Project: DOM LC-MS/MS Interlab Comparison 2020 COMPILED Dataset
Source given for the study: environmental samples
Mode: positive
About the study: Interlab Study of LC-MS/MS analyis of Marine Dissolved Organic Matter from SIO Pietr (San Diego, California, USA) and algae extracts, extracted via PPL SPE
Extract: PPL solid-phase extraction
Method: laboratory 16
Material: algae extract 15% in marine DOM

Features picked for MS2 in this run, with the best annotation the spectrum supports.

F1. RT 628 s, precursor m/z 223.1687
55.054 (13) C4H7+
57.070 (15) C4H9+
67.054 (25) C5H7+
69.070 (31) C5H9+
79.054 (15) C6H7+
81.070 (47) C6H9+
83.049 (13) C5H7O+
83.085 (19) C6H11+
93.070 (31) C7H9+
95.085 (64) C7H11+
97.064 (16) C6H9O+
107.085 (48) C8H11+
109.101 (34) C8H13+
119.085 (12) C9H11+
121.101 (51) C9H13+
123.117 (13) C9H15+
131.085 (11)
135.116 (27) C10H15+
145.101 (17) C11H13+
149.096 (16) C10H13O+
149.132 (24) C11H17+
163.111 (20) C11H15O+
163.148 (31) C12H19+
167.085 (14)
177.163 (26) C13H21+
187.148 (18)
205.158 (20) C14H21O+
223.168 (100) C14H23O2+ (precursor)
Assignment: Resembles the [M+H]+ spectrum of b-Caryophyllene oxide (C=C1CCC2OC2(C)CCC2C1CC2(C)C, m/z 221.1900); the precursor differs by +O -CH2. Formula C14H22O2, [M+H]+. The formula is firmer than the structure.

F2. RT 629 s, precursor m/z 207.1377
55.054 (3) C4H7+
67.054 (5) C5H7+
69.070 (4) C5H9+
81.070 (11) C6H9+
83.085 (3) C6H11+
93.070 (5) C7H9+
95.085 (14) C7H11+
105.070 (6) C8H9+
107.085 (7) C8H11+
109.101 (12) C8H13+
119.085 (13) C9H11+
121.101 (6) C9H13+
123.080 (4) C8H11O+
123.117 (10) C9H15+
133.101 (14) C10H13+
135.117 (4) C10H15+
137.096 (4) C9H13O+
147.116 (16) C11H15+
149.132 (4) C11H17+
151.075 (8) C9H11O2+
161.132 (7) C12H17+
163.148 (3) C12H19+
165.127 (4) C11H17O+
169.085 (10)
175.111 (3) C12H15O+
189.127 (6) C13H17O+
189.163 (16)
207.137 (100) C13H19O2+ (precursor)
Assignment: Composition C13H19O2+; not identified further.

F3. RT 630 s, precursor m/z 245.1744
55.054 (6) C4H7+
57.034 (5) C3H5O+
67.054 (9) C5H7+
69.070 (35) C5H9+
79.054 (10) C6H7+
81.070 (15) C6H9+
83.085 (15) C6H11+
85.065 (6) C5H9O+
93.070 (18) C7H9+
95.085 (16) C7H11+
97.065 (22) C6H9O+
107.085 (17) C8H11+
109.101 (11) C8H13+
111.080 (8) C7H11O+
111.116 (9) C8H15+
119.085 (6) C9H11+
121.101 (12) C9H13+
133.101 (5) C10H13+
135.116 (100) C10H15+
145.101 (11) C11H13+
153.127 (82) C10H17O+
163.111 (22) C11H15O+
171.116 (5)
181.122 (8) C11H17O2+
185.132 (6)
185.152 (9) C11H21O2+
231.158 (79) C12H23O4+
231.183 (5)
Assignment: Ion C13H25O4+, likely [M+H]+ of C13H24O4; structure open. Class: Fatty Acyls.
Possible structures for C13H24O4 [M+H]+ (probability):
  Dimethyl undecanedioate, COC(=O)CCCCCCCCCC(=O)OC 0.14
  12-methoxy-12-oxododecanoic acid, COC(=O)CCCCCCCCCCC(=O)O 0.04
  other 0.82

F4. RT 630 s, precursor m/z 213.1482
55.054 (13) C4H7+
57.034 (10) C3H5O+
57.070 (13) C4H9+
67.054 (24) C5H7+
69.070 (100) C5H9+
71.049 (10) C4H7O+
71.085 (4)
79.054 (25) C6H7+
81.070 (24) C6H9+
83.049 (9) C5H7O+
83.085 (30) C6H11+
85.065 (6) C5H9O+
91.054 (4)
93.070 (40) C7H9+
95.085 (29) C7H11+
97.065 (41) C6H9O+
97.101 (7) C7H13+
107.085 (43) C8H11+
109.101 (15) C8H13+
111.080 (12) C7H11O+
111.116 (14) C8H15+
119.085 (4)
121.101 (15) C9H13+
135.116 (98) C10H15+
145.101 (9) C11H13+
153.127 (27) C10H17O+
163.111 (6) C11H15O+
163.148 (4)
Assignment: Composition C12H21O3+; not identified further.

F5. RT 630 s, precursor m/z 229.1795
55.054 (23) C4H7+
57.070 (33) C4H9+
67.054 (37) C5H7+
69.070 (32) C5H9+
71.049 (22) C4H7O+
81.070 (67) C6H9+
83.085 (66) C6H11+
93.070 (25) C7H9+
95.085 (100) C7H11+
97.101 (18) C7H13+
99.044 (17) C5H7O2+
105.070 (26) C8H9+
107.085 (19) C8H11+
109.101 (70) C8H13+
119.085 (34) C9H11+
133.101 (21) C10H13+
137.132 (30) C10H17+
145.101 (26) C11H13+
161.132 (45) C12H17+
169.102 (30)
169.158 (30) C11H21O+
179.142 (28) C12H19O+
183.117 (26)
187.112 (24)
197.153 (23) C12H21O2+
201.127 (23)
211.148 (17)
229.179 (19) C13H25O3+ (precursor)
Assignment: Composition C13H25O3+; not identified further.

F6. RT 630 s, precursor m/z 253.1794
55.054 (29) C4H7+
57.070 (26) C4H9+
67.054 (36) C5H7+
69.070 (61) C5H9+
79.054 (24) C6H7+
81.070 (88) C6H9+
83.085 (65) C6H11+
93.070 (58) C7H9+
95.085 (100) C7H11+
97.101 (40) C7H13+
105.070 (22) C8H9+
107.085 (36) C8H11+
109.065 (71) C7H9O+
109.101 (61) C8H13+
119.085 (43) C9H11+
121.101 (40) C9H13+
123.080 (22) C8H11O+
123.116 (30) C9H15+
133.101 (67) C10H13+
137.096 (21) C9H13O+
147.116 (30) C11H15+
165.127 (22) C11H17O+
175.148 (63) C13H19+
189.163 (36) C14H21+
203.143 (23) C14H19O+
221.153 (45) C14H21O2+
235.169 (23) C15H23O2+
253.179 (25) C15H25O3+ (precursor)
Assignment: Composition C15H25O3+; not identified further.

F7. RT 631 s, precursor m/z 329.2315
67.054 (39) C5H7+
69.070 (17) C5H9+
81.070 (83) C6H9+
83.085 (24) C6H11+
93.070 (16) C7H9+
95.085 (93) C7H11+
97.101 (19) C7H13+
107.085 (22) C8H11+
109.101 (79) C8H13+
111.080 (15) C7H11O+
119.085 (21) C9H11+
121.101 (44) C9H13+
123.080 (15) C8H11O+
123.116 (26) C9H15+
125.096 (20) C8H13O+
129.018 (19) C5H5O4+
133.101 (18) C10H13+
135.116 (43) C10H15+
137.096 (24) C9H13O+
139.075 (54) C8H11O2+
145.101 (21) C11H13+
153.091 (34) C9H13O2+
201.163 (100) C15H21+
203.179 (13) C15H23+
219.174 (74) C15H23O+
247.168 (25) C16H23O2+
251.200 (89) C16H27O2+
265.179 (29) C16H25O3+
Assignment: Ion C18H33O5+, likely [M+H]+ of C18H32O5; structure open.

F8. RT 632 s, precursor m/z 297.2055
57.070 (31) C4H9+
67.054 (52) C5H7+
69.070 (39) C5H9+
81.070 (85) C6H9+
83.085 (41) C6H11+
93.070 (42) C7H9+
95.085 (100) C7H11+
97.101 (31) C7H13+
107.085 (43) C8H11+
109.101 (99) C8H13+
111.080 (21) C7H11O+
119.085 (23) C9H11+
121.101 (60) C9H13+
123.116 (41) C9H15+
125.059 (28) C7H9O2+
125.096 (23) C8H13O+
133.101 (23) C10H13+
135.116 (46) C10H15+
137.096 (31) C9H13O+
139.075 (84) C8H11O2+
149.096 (25) C10H13O+
149.132 (23) C11H17+
153.091 (54) C9H13O2+
201.163 (42) C15H21+
219.174 (47) C15H23O+
247.169 (49) C16H23O2+
265.179 (60) C16H25O3+
279.231 (34)
Assignment: Composition C17H29O4+; not identified further.

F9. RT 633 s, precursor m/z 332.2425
69.070 (2)
81.070 (4)
83.085 (2)
85.028 (2)
91.054 (4)
93.070 (3)
95.085 (6) C7H11+
107.085 (2)
109.101 (3)
111.044 (15) C6H7O2+
119.085 (6) C9H11+
121.101 (4)
135.116 (3)
139.075 (2)
153.090 (2)
163.148 (3)
177.163 (5) C13H21+
187.148 (4) C14H19+
195.174 (25) C13H23O+
205.158 (3)
215.142 (3)
223.169 (13) C14H23O2+
233.153 (3)
251.163 (24) C15H23O3+
269.174 (100) C15H25O4+
283.190 (12) C16H27O4+
Assignment: Composition C17H34NO5+; not identified further.

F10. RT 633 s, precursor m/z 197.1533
55.054 (5) C4H7+
57.070 (47) C4H9+
67.054 (10) C5H7+
69.070 (8) C5H9+
71.049 (36) C4H7O+
81.070 (17) C6H9+
83.085 (7) C6H11+
85.065 (7) C5H9O+
95.085 (28) C7H11+
97.101 (2)
105.070 (2)
109.101 (17) C8H13+
119.085 (4)
123.116 (4) C9H15+
127.111 (14) C8H15O+
137.132 (2)
161.132 (3)
169.158 (100) C11H21O+
Assignment: Composition C12H21O2+; not identified further.

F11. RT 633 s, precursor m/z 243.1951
55.054 (10) C4H7+
57.034 (33) C3H5O+
57.070 (7) C4H9+
67.054 (10) C5H7+
69.070 (26) C5H9+
71.049 (14) C4H7O+
81.070 (35) C6H9+
83.085 (43) C6H11+
85.065 (10) C5H9O+
93.069 (8) C7H9+
95.085 (74) C7H11+
97.101 (20) C7H13+
99.080 (6) C6H11O+
107.085 (8) C8H11+
109.101 (68) C8H13+
111.080 (6) C7H11O+
119.085 (8) C9H11+
121.101 (12) C9H13+
123.116 (12) C9H15+
133.101 (10) C10H13+
135.116 (12)
147.116 (7) C11H15+
165.163 (34) C12H21+
175.148 (32) C13H19+
183.174 (13) C12H23O+
193.158 (10) C13H21O+
211.169 (7) C13H23O2+
229.179 (100) C13H25O3+
Assignment: Ion C14H27O3+, likely [M+H]+ of C14H26O3; structure open.
Possible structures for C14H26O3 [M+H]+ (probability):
  methyl 11-oxotridecanoate, CCC(=O)CCCCCCCCCC(=O)OC 0.14
  other 0.86

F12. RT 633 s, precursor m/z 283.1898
57.070 (16) C4H9+
67.054 (15) C5H7+
69.070 (16) C5H9+
81.070 (28) C6H9+
83.049 (22) C5H7O+
83.085 (14) C6H11+
85.028 (13) C4H5O2+
93.070 (21) C7H9+
95.085 (39) C7H11+
97.065 (12) C6H9O+
107.085 (20) C8H11+
109.101 (25) C8H13+
111.044 (88) C6H7O2+
121.101 (27) C9H13+
123.117 (11) C9H15+
135.116 (16) C10H15+
139.075 (10) C8H11O2+
153.091 (11) C9H13O2+
163.148 (17) C12H19+
177.163 (22) C13H21+
187.148 (14) C14H19+
195.101 (16) C11H15O3+
195.174 (100) C13H23O+
205.158 (15) C14H21O+
209.153 (15) C13H21O2+
223.169 (38) C14H23O2+
251.163 (62) C15H23O3+
269.174 (89) C15H25O4+
Assignment: Composition C16H27O4+; not identified further.

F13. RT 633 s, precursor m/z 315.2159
67.054 (4) C5H7+
69.070 (4) C5H9+
81.070 (8) C6H9+
83.049 (5) C5H7O+
83.085 (4)
85.028 (5) C4H5O2+
93.070 (6) C7H9+
95.085 (14) C7H11+
97.065 (3)
107.085 (6) C8H11+
109.101 (6) C8H13+
111.044 (30) C6H7O2+
121.101 (8) C9H13+
131.085 (3)
133.101 (3)
135.080 (4)
135.117 (5) C10H15+
153.091 (3)
163.148 (5) C12H19+
173.132 (4) C13H17+
177.163 (7) C13H21+
187.148 (6) C14H19+
195.174 (44) C13H23O+
205.158 (5) C14H21O+
223.169 (19) C14H23O2+
233.153 (4) C15H21O2+
251.163 (33) C15H23O3+
269.174 (100) C15H25O4+
Assignment: Ion C17H31O5+, likely [M+H]+ of C17H30O5; structure open.

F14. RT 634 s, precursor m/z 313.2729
55.054 (6) C4H7+
57.034 (17) C3H5O+
57.070 (52) C4H9+
67.054 (8) C5H7+
69.070 (12) C5H9+
71.085 (42) C5H11+
81.070 (17) C6H9+
83.085 (16) C6H11+
85.101 (25) C6H13+
89.059 (4)
93.070 (3) C7H9+
95.085 (25) C7H11+
97.064 (2) C6H9O+
97.101 (8) C7H13+
99.080 (2) C6H11O+
103.075 (3) C5H11O2+
107.085 (4) C8H11+
109.101 (14) C8H13+
119.085 (2) C9H11+
121.101 (4) C9H13+
123.116 (7) C9H15+
133.101 (5) C10H13+
137.132 (3) C10H17+
239.236 (4) C16H31O+
257.247 (7) C16H33O2+
263.200 (3)
281.211 (4)
313.272 (100) C19H37O3+ (precursor)
Assignment: Composition C19H37O3+; not identified further. Class: Glycerolipids.

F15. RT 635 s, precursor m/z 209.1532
55.054 (5) C4H7+
57.070 (5) C4H9+
67.054 (3) C5H7+
69.070 (13) C5H9+
79.054 (3) C6H7+
81.070 (9) C6H9+
83.085 (4) C6H11+
85.065 (3) C5H9O+
93.070 (10) C7H9+
95.085 (10) C7H11+
97.065 (3) C6H9O+
97.101 (4) C7H13+
107.085 (10) C8H11+
109.101 (5) C8H13+
111.080 (2) C7H11O+
121.101 (9) C9H13+
125.096 (3) C8H13O+
133.101 (3) C10H13+
135.080 (3) C9H11O+
135.116 (17) C10H15+
149.096 (5) C10H13O+
149.132 (8) C11H17+
153.091 (4) C9H13O2+
163.148 (2) C12H19+
177.091 (4)
177.127 (4) C12H17O+
191.179 (5)
209.153 (100) C13H21O2+ (precursor)
Assignment: Composition C13H21O2+; not identified further.

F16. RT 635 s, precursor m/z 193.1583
55.054 (9) C4H7+
57.070 (40) C4H9+
67.054 (24) C5H7+
69.070 (11) C5H9+
71.049 (13) C4H7O+
79.054 (10) C6H7+
81.070 (34) C6H9+
83.085 (12) C6H11+
85.065 (11) C5H9O+
91.054 (15) C7H7+
93.070 (26) C7H9+
95.085 (58) C7H11+
105.070 (18) C8H9+
107.085 (22) C8H11+
109.065 (10) C7H9O+
109.101 (41) C8H13+
119.085 (35) C9H11+
121.101 (19) C9H13+
123.080 (10) C8H11O+
123.117 (14) C9H15+
133.101 (37) C10H13+
135.117 (18) C10H15+
137.059 (21)
137.096 (12) C9H13O+
147.116 (17) C11H15+
149.132 (18) C11H17+
175.148 (74) C13H19+
193.158 (100) C13H21O+ (precursor)
Assignment: Composition C13H21O+; not identified further.

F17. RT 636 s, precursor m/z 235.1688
57.070 (18) C4H9+
67.054 (2) C5H7+
69.070 (2) C5H9+
79.054 (2) C6H7+
81.070 (4) C6H9+
93.070 (3) C7H9+
95.085 (5) C7H11+
105.070 (2) C8H9+
107.085 (3) C8H11+
109.101 (3) C8H13+
119.085 (5) C9H11+
121.101 (3) C9H13+
123.116 (2) C9H15+
133.101 (5) C10H13+
135.116 (2) C10H15+
137.132 (2) C10H17+
147.117 (3) C11H15+
161.096 (1) C11H13O+
161.132 (3) C12H17+
165.090 (1) C10H13O2+
175.111 (2) C12H15O+
175.148 (4) C13H19+
179.106 (21) C11H15O2+
189.163 (6) C14H21+
207.174 (3) C14H23O+
217.159 (3) C15H21O+
217.194 (3)
235.169 (100) C15H23O2+ (precursor)
Assignment: Composition C15H23O2+; not identified further.

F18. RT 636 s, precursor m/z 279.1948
57.070 (16) C4H9+
67.054 (21) C5H7+
69.070 (19) C5H9+
81.070 (32) C6H9+
83.085 (12) C6H11+
93.070 (16) C7H9+
95.085 (38) C7H11+
107.085 (17) C8H11+
109.101 (31) C8H13+
119.085 (12) C9H11+
121.101 (20) C9H13+
123.116 (20) C9H15+
131.085 (8) C10H11+
133.101 (10) C10H13+
135.080 (10) C9H11O+
135.116 (19) C10H15+
137.096 (11) C9H13O+
145.101 (15) C11H13+
149.096 (10) C10H13O+
149.132 (9) C11H17+
159.116 (11) C12H15+
163.111 (8) C11H15O+
201.163 (19) C15H21+
219.138 (22) C14H19O2+
219.173 (22) C15H23O+
229.158 (10) C16H21O+
247.169 (54) C16H23O2+
279.194 (100) C17H27O3+ (precursor)
Assignment: Composition C17H27O3+; not identified further.

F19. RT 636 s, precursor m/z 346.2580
67.054 (19) C5H7+
69.070 (6) C5H9+
81.070 (24) C6H9+
83.085 (8) C6H11+
95.085 (36) C7H11+
97.101 (8) C7H13+
107.085 (7) C8H11+
109.101 (20) C8H13+
119.085 (7) C9H11+
121.101 (23) C9H13+
123.116 (12) C9H15+
133.101 (8) C10H13+
135.116 (24) C10H15+
137.096 (10) C9H13O+
145.101 (8) C11H13+
201.163 (48) C15H21+
203.179 (16) C15H23+
219.174 (40) C15H23O+
221.189 (13) C15H25O+
229.158 (6) C16H21O+
237.185 (9) C15H25O2+
247.169 (14) C16H23O2+
251.200 (100) C16H27O2+
253.216 (8) C16H29O2+
265.122 (7)
265.179 (22) C16H25O3+
283.190 (10) C16H27O4+
297.205 (16) C17H29O4+
Assignment: Composition C18H36NO5+; not identified further.

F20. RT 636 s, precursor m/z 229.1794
57.034 (45) C3H5O+
57.070 (62) C4H9+
69.070 (45) C5H9+
81.069 (69) C6H9+
83.085 (67) C6H11+
85.064 (58) C5H9O+
93.070 (39) C7H9+
95.085 (99) C7H11+
97.101 (44) C7H13+
99.044 (76) C5H7O2+
105.070 (96) C8H9+
107.085 (53) C8H11+
109.101 (67) C8H13+
119.085 (40) C9H11+
121.101 (39) C9H13+
123.080 (31) C8H11O+
133.101 (36) C10H13+
137.132 (34) C10H17+
145.101 (38) C11H13+
161.095 (68)
161.132 (52) C12H17+
169.158 (100) C11H21O+
171.116 (32)
179.143 (37) C12H19O+
187.111 (31)
197.153 (58) C12H21O2+
201.126 (32)
211.146 (42)
Assignment: Ion C13H25O3+, likely [M+H]+ of C13H24O3; structure open.
